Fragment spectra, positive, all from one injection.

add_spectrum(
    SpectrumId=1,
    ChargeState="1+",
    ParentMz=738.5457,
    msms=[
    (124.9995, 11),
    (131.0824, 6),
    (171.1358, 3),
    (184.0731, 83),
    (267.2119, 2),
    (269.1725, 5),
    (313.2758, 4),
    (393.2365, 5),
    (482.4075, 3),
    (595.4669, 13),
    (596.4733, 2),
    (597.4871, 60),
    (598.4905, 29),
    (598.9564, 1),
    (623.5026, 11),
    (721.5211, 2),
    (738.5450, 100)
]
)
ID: ether phosphatidylcholine; PC O-34:5; C42H76NO7P; [M+H]+. RT = 356 s.
Peaks: 124.9995 C2H6O4P+ | 184.0731 C5H15NO4P+ | 738.5450 precursor

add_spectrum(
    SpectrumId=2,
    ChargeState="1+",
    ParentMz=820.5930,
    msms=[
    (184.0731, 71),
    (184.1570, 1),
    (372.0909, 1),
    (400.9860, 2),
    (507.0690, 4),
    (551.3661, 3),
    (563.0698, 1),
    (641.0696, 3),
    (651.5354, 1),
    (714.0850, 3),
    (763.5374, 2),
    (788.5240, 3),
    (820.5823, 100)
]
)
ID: Composition C47H83NO8P+; not identified further. Likely class: Glycerophospholipids. Confidence 0.99. RT = 353 s.
Peaks: 184.0731 C5H15NO4P+ | 820.5823 precursor

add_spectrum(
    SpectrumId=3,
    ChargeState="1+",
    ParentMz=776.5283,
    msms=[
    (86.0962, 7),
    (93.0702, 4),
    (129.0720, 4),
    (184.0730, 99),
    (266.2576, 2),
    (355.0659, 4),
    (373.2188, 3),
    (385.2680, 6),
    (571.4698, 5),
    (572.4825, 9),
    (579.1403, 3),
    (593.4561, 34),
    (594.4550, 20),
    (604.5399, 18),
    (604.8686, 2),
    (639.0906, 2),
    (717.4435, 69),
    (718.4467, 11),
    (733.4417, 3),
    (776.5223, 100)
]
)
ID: Composition C42H76NNaO8P+; not identified further. Likely class: Glycerophospholipids. Confidence 0.99. RT = 355 s.
Peaks: 86.0962 C5H12N+ | 604.5399 C40H71NNaO+ | 717.4435 C39H67NaO8P+ (loss of C3H9N) | 776.5223 precursor

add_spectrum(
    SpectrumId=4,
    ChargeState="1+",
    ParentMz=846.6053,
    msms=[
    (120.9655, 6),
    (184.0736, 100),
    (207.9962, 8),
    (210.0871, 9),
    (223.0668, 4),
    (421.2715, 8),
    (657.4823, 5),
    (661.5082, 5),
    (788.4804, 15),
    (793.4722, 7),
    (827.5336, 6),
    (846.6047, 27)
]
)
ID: Tentative composition C49H85NO8P+. Likely class: Glycerophospholipids. Confidence 0.82. RT = 357 s.
Peaks: 184.0736 C5H15NO4P+ | 657.4823 C37H70O7P+ | 846.6047 precursor

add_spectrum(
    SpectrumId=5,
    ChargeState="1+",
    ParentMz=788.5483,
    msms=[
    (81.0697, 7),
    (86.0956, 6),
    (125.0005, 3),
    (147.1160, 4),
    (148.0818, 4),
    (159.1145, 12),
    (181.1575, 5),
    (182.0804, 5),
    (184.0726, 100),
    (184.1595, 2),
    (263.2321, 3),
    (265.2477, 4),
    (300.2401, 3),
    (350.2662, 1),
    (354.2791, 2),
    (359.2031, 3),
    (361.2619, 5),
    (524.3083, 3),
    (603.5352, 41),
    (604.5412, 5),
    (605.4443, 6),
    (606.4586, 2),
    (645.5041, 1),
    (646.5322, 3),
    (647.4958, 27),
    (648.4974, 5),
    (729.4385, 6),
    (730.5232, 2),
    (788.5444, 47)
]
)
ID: phosphatidylserine; PS 36:2; C42H78NO10P; [M+H]+. RT = 353 s.
Peaks: 81.0697 C6H9+ | 181.1575 C12H21O+ | 182.0804 C9H12NO3+ | 603.5352 C39H71O4+ | 788.5444 precursor

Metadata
Mass spectrometer: 6560 Q-TOF LC/MS
Preparation in this study: Lipid extraction of zebrafish liver; LC-MS/MS on an Agilent 6560 ion mobility Q-TOF, MS2 acquisition of pooled QC samples.
Study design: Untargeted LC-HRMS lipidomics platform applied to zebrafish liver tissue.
Run type: pooled QC
Data set: Lipidomics of zebrafish liver tissues
